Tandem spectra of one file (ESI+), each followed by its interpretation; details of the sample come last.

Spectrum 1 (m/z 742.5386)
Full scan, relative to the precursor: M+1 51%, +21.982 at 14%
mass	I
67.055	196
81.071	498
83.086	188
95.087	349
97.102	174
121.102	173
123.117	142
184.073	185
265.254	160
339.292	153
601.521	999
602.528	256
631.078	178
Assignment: Composition C41H77NO8P+; not identified further. Likely class: Glycerophospholipids. (p = 1.00). RT 2065 s. Energy setting: 30.
Peaks:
- 67.055 = C5H7+
- 81.071 = C6H9+
- 83.086 = C6H11+
- 95.087 = C7H11+
- 97.102 = C7H13+
- 121.102 = C9H13+
- 123.117 = C9H15+
- 184.073 = C5H15NO4P+
- 265.254 = C18H33O+
- 601.521 = C39H69O4+
- 602.528 = C35H73NO4P+

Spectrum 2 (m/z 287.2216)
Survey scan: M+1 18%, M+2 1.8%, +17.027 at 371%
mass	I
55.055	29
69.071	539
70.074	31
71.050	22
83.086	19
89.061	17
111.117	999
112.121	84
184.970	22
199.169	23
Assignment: C16H30O4, seen as [M+H]+. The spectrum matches 2,2,4-Trimethyl-1,3-pentadienol diisobutyrate, CC(C)C(=O)OCC(C)(C)C(OC(=O)C(C)C)C(C)C (MSI level 2). Class: Carboxylic acids and derivatives. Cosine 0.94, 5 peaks. RT 2050 s. Energy setting: 30.
Peaks:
- 55.055 = C4H7+
- 69.071 = C5H9+
- 71.050 = C4H7O+
- 111.117 = C8H15+

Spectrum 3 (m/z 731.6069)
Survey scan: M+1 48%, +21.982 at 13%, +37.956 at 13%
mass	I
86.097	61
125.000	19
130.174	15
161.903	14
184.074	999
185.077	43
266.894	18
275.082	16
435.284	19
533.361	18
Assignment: Fragments are those of a sphingomyelin. Mass fits SM 36:1;O2, C41H83N2O6P, as [M+H]+. RT 2047 s. Energy setting: 30.
Peaks:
- 86.097 = C5H12N+
- 184.074 = C5H15NO4P+

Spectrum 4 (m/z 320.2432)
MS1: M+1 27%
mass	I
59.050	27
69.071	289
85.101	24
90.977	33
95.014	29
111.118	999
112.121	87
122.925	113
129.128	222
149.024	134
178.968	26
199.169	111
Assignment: Likely formula C16H30O5 ([M+NH4]+, ion C16H34NO5+). (p = 0.95). RT 2053 s. Energy setting: 30.
Peaks:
- 69.071 = C5H9+
- 111.118 = C8H15+
- 129.128 = C8H17O+
- 199.169 = C12H23O2+

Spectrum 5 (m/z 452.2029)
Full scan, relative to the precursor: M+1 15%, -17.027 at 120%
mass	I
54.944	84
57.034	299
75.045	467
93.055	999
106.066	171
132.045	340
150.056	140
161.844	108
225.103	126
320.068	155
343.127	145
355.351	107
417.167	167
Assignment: Likely formula C21H26N2O8 ([M+NH4]+, ion C21H30N3O8+). Likely class: Benzene and substituted derivatives. (p = 0.94). RT 2032 s. Energy setting: 30.
Chance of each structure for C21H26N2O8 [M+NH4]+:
- O=C(Nc1ccc(Cc2ccc(NC(=O)OCC(O)CO)cc2)cc1)OCC(O)CO (in silico) (21%)
- O=C(Nc1ccc(Cc2ccc(NC(=O)OC(CO)CO)cc2)cc1)OC(CO)CO (6%)
- other (73%)
Peaks:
- 57.034 = C3H5O+
- 75.045 = C3H7O2+
- 93.055 = C3H9O3+
- 106.066 = C7H8N+
- 132.045 = C8H6NO+
- 150.056 = C8H8NO2+
- 225.103 = C14H13N2O+
- 343.127 = C15H21NO8+•
- 417.167 = C21H25N2O7+ (H2O + NH3 lost)

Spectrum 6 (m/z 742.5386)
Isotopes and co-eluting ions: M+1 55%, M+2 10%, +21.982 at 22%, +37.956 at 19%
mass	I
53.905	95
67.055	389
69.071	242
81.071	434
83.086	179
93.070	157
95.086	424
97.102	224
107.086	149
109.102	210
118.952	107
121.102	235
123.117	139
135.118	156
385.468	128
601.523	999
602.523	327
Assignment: Fragments are those of a phosphatidylethanolamine. Mass fits PE 36:3, C41H76NO8P, as [M+H]+. RT 2030 s. Energy setting: 30.
Peaks:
- 67.055 = C5H7+
- 69.071 = C5H9+
- 81.071 = C6H9+
- 83.086 = C6H11+
- 93.070 = C7H9+
- 95.086 = C7H11+
- 97.102 = C7H13+
- 107.086 = C8H11+
- 109.102 = C8H13+
- 118.952 = C2O4P+
- 121.102 = C9H13+
- 123.117 = C9H15+
- 135.118 = C10H15+

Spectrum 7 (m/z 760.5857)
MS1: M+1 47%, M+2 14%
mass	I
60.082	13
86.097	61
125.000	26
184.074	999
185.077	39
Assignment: phosphatidylcholine; PC 34:1; C42H82NO8P; [M+H]+. RT 2069 s. Energy setting: 30.
Peaks:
- 86.097 = C5H12N+
- 184.074 = C5H15NO4P+

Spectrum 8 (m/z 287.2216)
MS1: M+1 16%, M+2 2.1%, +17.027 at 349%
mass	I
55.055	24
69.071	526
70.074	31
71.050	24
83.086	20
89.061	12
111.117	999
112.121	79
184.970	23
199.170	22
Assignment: 2,2,4-Trimethyl-1,3-pentadienol diisobutyrate, C16H30O4, [M+H]+, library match (level 2). SMILES CC(C)C(=O)OCC(C)(C)C(OC(=O)C(C)C)C(C)C. Class: Organic acids and derivatives > Carboxylic acids and derivatives. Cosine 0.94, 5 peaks. RT 2067 s. Energy setting: 30.
Peaks:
- 55.055 = C4H7+
- 69.071 = C5H9+
- 71.050 = C4H7O+
- 111.117 = C8H15+

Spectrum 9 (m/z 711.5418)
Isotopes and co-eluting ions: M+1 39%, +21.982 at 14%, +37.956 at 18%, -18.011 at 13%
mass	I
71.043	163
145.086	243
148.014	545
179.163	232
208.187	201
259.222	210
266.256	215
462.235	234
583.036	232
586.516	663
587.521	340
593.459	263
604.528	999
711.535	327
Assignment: Unknown. RT 2045 s. Energy setting: 30.

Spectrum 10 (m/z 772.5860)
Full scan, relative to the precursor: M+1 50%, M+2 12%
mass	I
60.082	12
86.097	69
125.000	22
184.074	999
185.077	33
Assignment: Composition C43H83NO8P+; not identified further. Likely class: Glycerophospholipids. (p = 1.00). RT 2046 s. Energy setting: 30.
Peaks:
- 86.097 = C5H12N+
- 184.074 = C5H15NO4P+

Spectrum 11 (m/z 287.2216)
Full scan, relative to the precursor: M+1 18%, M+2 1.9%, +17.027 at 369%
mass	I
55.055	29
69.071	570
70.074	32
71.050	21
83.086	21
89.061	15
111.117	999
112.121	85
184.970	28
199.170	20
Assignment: C16H30O4, seen as [M+H]+. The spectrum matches 2,2,4-Trimethyl-1,3-pentadienol diisobutyrate, CC(C)C(=O)OCC(C)(C)C(OC(=O)C(C)C)C(C)C (MSI level 2). Class: Organic acids and derivatives > Carboxylic acids and derivatives. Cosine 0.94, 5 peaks. RT 2032 s. Energy setting: 30.
Peaks:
- 55.055 = C4H7+
- 69.071 = C5H9+
- 71.050 = C4H7O+
- 111.117 = C8H15+

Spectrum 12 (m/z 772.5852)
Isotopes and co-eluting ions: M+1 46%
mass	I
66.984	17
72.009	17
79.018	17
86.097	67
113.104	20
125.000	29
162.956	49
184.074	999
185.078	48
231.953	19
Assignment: Composition C43H83NO8P+; not identified further. Likely class: Glycerophospholipids. (p = 1.00). RT 2064 s. Energy setting: 30.
Peaks:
- 86.097 = C5H12N+
- 184.074 = C5H15NO4P+

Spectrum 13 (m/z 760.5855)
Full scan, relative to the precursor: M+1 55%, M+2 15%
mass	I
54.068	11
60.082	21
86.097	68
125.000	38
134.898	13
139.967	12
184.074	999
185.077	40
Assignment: PC 34:1, C42H82NO8P, [M+H]+; phosphatidylcholine by its class-specific fragments. Sum composition; the individual chains are not resolved. RT 2053 s. Energy setting: 30.
Peaks:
- 86.097 = C5H12N+
- 184.074 = C5H15NO4P+

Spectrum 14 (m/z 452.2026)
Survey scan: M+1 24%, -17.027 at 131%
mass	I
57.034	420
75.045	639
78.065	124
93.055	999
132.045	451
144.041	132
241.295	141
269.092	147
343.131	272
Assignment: Likely formula C21H26N2O8 ([M+NH4]+, ion C21H30N3O8+). Likely class: Benzene and substituted derivatives. (p = 0.92). RT 2050 s. Energy setting: 30.
Chance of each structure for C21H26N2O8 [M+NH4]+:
- O=C(Nc1ccc(Cc2ccc(NC(=O)OCC(O)CO)cc2)cc1)OCC(O)CO (in silico) (21%)
- O=C(Nc1ccc(Cc2ccc(NC(=O)OC(CO)CO)cc2)cc1)OC(CO)CO (6%)
- other (73%)
Peaks:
- 57.034 = C3H5O+
- 75.045 = C3H7O2+
- 93.055 = C3H9O3+
- 132.045 = C8H6NO+
- 144.041 = C4H6N3O3+

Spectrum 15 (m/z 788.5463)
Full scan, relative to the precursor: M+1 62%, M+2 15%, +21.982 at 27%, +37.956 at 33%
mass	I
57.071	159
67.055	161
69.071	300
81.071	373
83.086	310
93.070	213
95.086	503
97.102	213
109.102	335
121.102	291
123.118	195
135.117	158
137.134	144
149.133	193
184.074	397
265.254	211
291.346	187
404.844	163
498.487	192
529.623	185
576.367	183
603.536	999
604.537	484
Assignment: [M+H]+ of PS 36:2, C42H78NO10P (rule-based lipid annotation). Sum composition; the individual chains are not resolved. RT 2032 s. Energy setting: 30.
Peaks:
- 57.071 = C4H9+
- 67.055 = C5H7+
- 69.071 = C5H9+
- 81.071 = C6H9+
- 83.086 = C6H11+
- 93.070 = C7H9+
- 95.086 = C7H11+
- 97.102 = C7H13+
- 109.102 = C8H13+
- 121.102 = C9H13+
- 123.118 = C9H15+
- 135.117 = C10H15+
- 137.134 = C10H17+
- 149.133 = C11H17+
- 265.254 = C18H33O+
- 576.367 = C29H55NO8P+
- 603.536 = C39H71O4+

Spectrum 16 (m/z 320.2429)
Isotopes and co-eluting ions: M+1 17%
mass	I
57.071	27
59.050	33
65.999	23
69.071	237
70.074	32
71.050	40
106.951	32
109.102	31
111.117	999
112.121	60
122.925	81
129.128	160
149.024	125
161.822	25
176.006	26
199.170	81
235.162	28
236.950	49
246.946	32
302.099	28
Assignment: Likely formula C16H30O5 ([M+NH4]+, ion C16H34NO5+). (p = 0.94). RT 2034 s. Energy setting: 30.
Peaks:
- 69.071 = C5H9+
- 71.050 = C4H7O+
- 111.117 = C8H15+
- 129.128 = C8H17O+
- 199.170 = C12H23O2+

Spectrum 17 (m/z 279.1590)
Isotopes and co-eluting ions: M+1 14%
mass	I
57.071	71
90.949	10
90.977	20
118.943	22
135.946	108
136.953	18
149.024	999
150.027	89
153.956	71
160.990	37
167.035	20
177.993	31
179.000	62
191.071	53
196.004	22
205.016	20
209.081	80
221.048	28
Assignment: Likely formula C16H22O4 ([M+H]+, ion C16H23O4+). Likely class: Benzene and substituted derivatives. (p = 1.00). RT 2059 s. Energy setting: 30.
Chance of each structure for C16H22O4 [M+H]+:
- Dibutyl phthalate, CCCCOC(=O)c1ccccc1C(=O)OCCCC (30%)
- Diisobutyl phthalate, CC(C)COC(=O)c1ccccc1C(=O)OCC(C)C (9%)
- other (61%)
Peaks:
- 57.071 = C4H9+
- 149.024 = C8H5O3+
- 191.071 = C11H11O3+ (C5H12O lost)
- 209.081 = C11H13O4+ (C5H10 lost)

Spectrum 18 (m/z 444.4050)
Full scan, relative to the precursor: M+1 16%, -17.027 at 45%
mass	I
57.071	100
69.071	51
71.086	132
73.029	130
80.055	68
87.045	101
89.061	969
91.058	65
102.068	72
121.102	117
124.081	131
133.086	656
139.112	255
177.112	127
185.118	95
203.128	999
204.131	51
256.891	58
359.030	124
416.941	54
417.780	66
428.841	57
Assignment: Likely formula C26H50O4 ([M+NH4]+, ion C26H54NO4+). Likely class: Fatty Acyls. (p = 0.99). RT 2043 s. Energy setting: 30.
Chance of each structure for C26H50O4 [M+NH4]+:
- Dioctyl sebacate, CCCCCCCCOC(=O)CCCCCCCCC(=O)OCCCCCCCC (25%)
- bis (2ethylhexyl) sebacate, CCCCC(CC)COC(=O)CCCCCCCCC(=O)OCC(CC)CCCC (11%)
- bis(6-methylheptyl) decanedioate, CC(C)CCCCCOC(=O)CCCCCCCCC(=O)OCCCCCC(C)C (7%)
- other (57%)
Peaks:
- 57.071 = C4H9+
- 69.071 = C5H9+
- 71.086 = C5H11+
- 73.029 = C3H5O2+
- 87.045 = C4H7O2+
- 121.102 = C9H13+
- 139.112 = C9H15O+
- 185.118 = C10H17O3+
- 203.128 = C10H19O4+

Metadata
Source given for the study: Reticulitermes speratus
Acquired on: Q Exactive
Run details: tissue: Primary king midgut content; sex: male; isolate: PKMC_MT548; organism: Reticulitermes speratus
Repository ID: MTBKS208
